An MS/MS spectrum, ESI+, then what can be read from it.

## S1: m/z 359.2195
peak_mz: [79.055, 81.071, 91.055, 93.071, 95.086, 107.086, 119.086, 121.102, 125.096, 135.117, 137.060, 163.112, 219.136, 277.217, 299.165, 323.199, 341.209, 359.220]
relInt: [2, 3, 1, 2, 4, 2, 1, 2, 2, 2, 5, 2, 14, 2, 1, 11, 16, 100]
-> C20H32NaO4+; most likely C20H32O4 as [M+Na]+. No structure assigned. Elutes at 7.5 min.
Possible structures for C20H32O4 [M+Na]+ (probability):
Prostaglandin A1, CCCCCC(O)C=CC1C=CC(=O)C1CCCCCCC(=O)O 0.26
CC(C)=CCCC(=CCCC(C)=CCCC(=CCO)CO)C(=O)O 0.04
none of these 0.70
Assigned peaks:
m/z 79.055 C6H7+
m/z 81.071 C6H9+
m/z 91.055 C7H7+
m/z 93.071 C7H9+
m/z 95.086 C7H11+
m/z 107.086 C8H11+
m/z 119.086 C9H11+
m/z 121.102 C9H13+
m/z 125.096 C8H13O+
m/z 135.117 C10H15+
m/z 137.060 C8H9O2+
m/z 163.112 C11H15O+
m/z 219.136 C12H20NaO2+
m/z 277.217 C18H29O2+ (C2H3NaO2 lost)
m/z 341.209 C20H30NaO3+ (H2O lost)
m/z 359.220 precursor

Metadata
Organism: Mus musculus
Mass spectrometer: Q Exactive
Study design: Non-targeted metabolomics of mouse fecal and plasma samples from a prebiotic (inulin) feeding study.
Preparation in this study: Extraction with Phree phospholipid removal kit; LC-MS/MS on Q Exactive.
Treatment: inulin prebiotic
Extract: Phree phospholipid removal kit
Title: Plasma and Fecal Samples
Accession: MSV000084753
